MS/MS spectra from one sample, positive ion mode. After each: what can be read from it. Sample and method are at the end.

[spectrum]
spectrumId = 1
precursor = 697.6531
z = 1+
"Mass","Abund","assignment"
"135.118","17",""
"146.984","22",""
"158.961","21",""
"184.887","17",""
"197.049","17",""
"359.311","20",""
"360.216","32",""
"360.320","999","C22H43NNaO+"
"361.324","185",""
"362.330","24",""
"363.267","30",""
"420.901","17",""
"426.836","18",""
"514.458","134","C32H61NNaO2+ loss of C12H25N"
"515.468","34",""
"560.260","28",""
"638.349","17",""
"639.452","22",""
Call: Composition C44H86N2NaO2+; not identified further. This ion alone may not settle the call. Retention time: 8.3 min.

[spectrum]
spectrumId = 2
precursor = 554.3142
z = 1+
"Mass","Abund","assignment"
"126.028","668",""
"145.106","303","C8H17S+"
"157.104","298","C9H17S+"
"159.121","347","C9H19S+"
"185.136","355","C11H21S+"
"209.133","408","C16H17+"
"211.148","369","C16H19+"
"213.170","467",""
"236.062","975",""
"251.179","806","C19H23+"
"319.241","979",""
"320.246","327",""
"337.253","999",""
"347.278","368",""
"375.274","326",""
"500.285","886","C29H42NO4S+ loss of 3 H2O"
"501.286","297",""
"518.294","979","C29H44NO5S+ loss of 2 H2O"
Call: Level 3: related to the [M+H-H2O]+ ion of a known compound, CC(CCC(O)C(C)C(=O)NCCS(=O)(=O)O)C1CCC2C3C(O)CC4CC(O)CCC4(C)C3CC(O)C12C, with -H2 (-2.0157 Da). That gives C29H48NO7S+. Treat the relationship as a lead only. Retention time: 4.6 min.

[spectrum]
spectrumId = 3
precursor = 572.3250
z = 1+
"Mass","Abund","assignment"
"126.030","283",""
"185.135","135","C11H21S+"
"187.150","139","C11H23S+"
"236.060","348","C8H14NO5S+"
"251.179","420","C19H23+"
"252.184","136",""
"264.091","154","C10H18NO5S+"
"319.241","375",""
"320.236","121",""
"337.251","287",""
"347.273","159",""
"375.267","185","C27H35O+ loss of C2H15NO7S"
"393.272","255",""
"500.280","507","C29H42NO4S+ loss of H8O4"
"501.278","181",""
"518.292","999","C29H44NO5S+ loss of 3 H2O"
"519.302","312",""
"536.306","146","C29H46NO6S+ loss of 2 H2O"
Call: Level 3: related to the [M+H]+ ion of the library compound, CC(CCC(O)C(C)C(=O)NCCS(=O)(=O)O)C1CCC2C3C(O)CC4CC(O)CCC4(C)C3CC(O)C12C, with -H2 (-2.0157 Da). Formula C29H49NO8S, [M+H]+. Reads as two fewer hydrogens (one more ring or double bond). The scaffold is a hypothesis. Retention time: 4.6 min.

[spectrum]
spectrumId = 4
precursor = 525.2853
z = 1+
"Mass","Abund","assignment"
"119.093","20",""
"148.009","19",""
"187.155","19",""
"203.170","14",""
"257.232","15",""
"369.301","22",""
"370.315","18",""
"379.275","16",""
"427.206","46",""
"427.317","999","C26H44NaO3+ loss of H2O4S"
"428.320","222",""
"429.338","33",""
"432.293","15",""
"445.232","34",""
"445.329","772","C26H46NaO4+ loss of SO3"
"446.331","208",""
"463.343","22",""
"468.348","16",""
Call: C26H46NaO7S+; most likely C26H46O7S as [M+Na]+. No structure assigned. Retention time: 5.1 min.

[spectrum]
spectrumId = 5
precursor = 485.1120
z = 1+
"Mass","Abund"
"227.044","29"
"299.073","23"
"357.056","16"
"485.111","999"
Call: Composition C23H21F3N2NaO3S+; not identified further. This ion alone may not settle the call. Retention time: 7.1 min.

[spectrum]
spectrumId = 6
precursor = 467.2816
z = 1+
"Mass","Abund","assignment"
"107.091","245",""
"133.106","249","C7H17S+"
"145.106","405","C8H17S+"
"147.120","394","C8H19S+"
"159.119","205","C9H19S+"
"161.136","269","C9H21S+"
"173.137","240","C10H21S+"
"187.151","257","C11H23S+"
"199.152","230","C12H23S+"
"201.167","214","C12H25S+"
"213.165","319",""
"231.176","206",""
"243.211","449","C18H27+"
"257.226","328","C19H29+"
"351.304","999",""
"352.304","246",""
"369.313","965","C26H41O+ loss of H2O4S"
"370.320","217",""
Call: Level 3: related to the [M+H-2H2O]+ ion of a known compound, CC(CCCC(C)(O)COS(=O)(=O)O)C1CCC2C3C(O)CC4CC(O)CCC4(C)C3CC(O)C12C, with -CH2O (-30.0106 Da). Ion formula C26H43O5S+. Treat the relationship as a lead only. Retention time: 5.1 min.

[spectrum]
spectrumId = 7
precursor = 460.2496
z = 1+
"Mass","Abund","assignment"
"126.026","922",""
"145.105","304","C8H17S+"
"157.105","664","C9H17S+"
"159.121","358","C9H19S+"
"183.120","481","C11H19S+"
"185.136","307","C11H21S+"
"197.134","235",""
"199.151","689","C12H23S+"
"208.066","467",""
"209.134","735","C13H21S+"
"211.148","326","C16H19+"
"223.150","263",""
"225.167","286","C14H25S+"
"227.146","999","C13H23OS+"
"227.183","226","C14H27S+"
"319.245","344","C21H35S+ loss of C5H3NO4"
"335.235","498","C24H31O+ loss of C2H7NO3S"
"337.252","439","C24H33O+ loss of C2H5NO3S"
Call: Composition C26H38NO4S+; not identified further. May be an in-source fragment. Retention time: 4.1 min.

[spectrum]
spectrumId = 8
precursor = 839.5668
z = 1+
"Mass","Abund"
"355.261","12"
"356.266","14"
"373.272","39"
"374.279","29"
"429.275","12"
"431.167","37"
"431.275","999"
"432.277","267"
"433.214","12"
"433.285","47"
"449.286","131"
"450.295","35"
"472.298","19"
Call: Composition C48H80NaO10+; not identified further. Retention time: 5.0 min.

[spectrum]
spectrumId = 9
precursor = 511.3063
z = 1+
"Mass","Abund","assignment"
"107.092","314",""
"145.104","593","C8H17S+"
"147.120","538","C8H19S+"
"149.136","356",""
"159.120","490","C9H19S+"
"173.139","369",""
"185.135","460","C11H21S+"
"213.167","413","C13H25S+"
"215.184","376","C13H27S+"
"227.178","351","C17H23+"
"231.177","329",""
"241.197","349",""
"253.197","533",""
"271.207","332",""
"377.319","374",""
"395.330","849","C25H47OS+ loss of C3O5"
"413.338","999","C28H45O2+ loss of H2O4S"
"431.350","518","C28H47O3+ loss of SO3"
Call: Level 3: related to the [M+H-2H2O]+ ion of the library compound, CC(CCCC(C)(O)COS(=O)(=O)O)C1CCC2C3C(O)CC4CC(O)CCC4(C)C3CC(O)C12C, with +CH2 (+14.0157 Da). Ion formula C28H47O6S+. The formula is firmer than the structure. Retention time: 5.1 min.

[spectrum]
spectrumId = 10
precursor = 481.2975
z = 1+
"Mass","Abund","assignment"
"107.091","462",""
"119.092","580",""
"133.107","557",""
"145.105","657","C8H17S+"
"147.120","884","C8H19S+"
"159.123","553",""
"161.138","635",""
"173.135","594","C10H21S+"
"185.137","443","C11H21S+"
"201.166","481","C12H25S+"
"213.165","632",""
"355.194","638","C19H31O4S+ loss of C8H14O"
"365.317","905",""
"369.209","516","C20H33O4S+ loss of C7H12O"
"383.333","999","C27H43O+ loss of H2O4S"
"401.338","486","C27H45O2+ loss of SO3"
"463.288","943","C27H43O4S+ loss of H2O"
"481.296","438","C27H45O5S+ precursor"
Call: C27H45O5S+; most likely C27H48O7S as [M+H-2H2O]+. No structure assigned. Likely class: Steroids and steroid derivatives. Retention time: 5.4 min.
Candidates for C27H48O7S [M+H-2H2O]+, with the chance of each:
  CC(CCCC(C)C1CCC2C3C(O)CC4CC(O)CCC4(C)C3CC(O)C12C)COS(=O)(=O)O (in silico) (10%)
  not listed (90%)

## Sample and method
Source given for the study: animalia
MS platform: maXis
Preparation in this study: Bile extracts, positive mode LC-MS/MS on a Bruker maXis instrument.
Material: bile
Method: positive mode LC-MS/MS, maXis
Project: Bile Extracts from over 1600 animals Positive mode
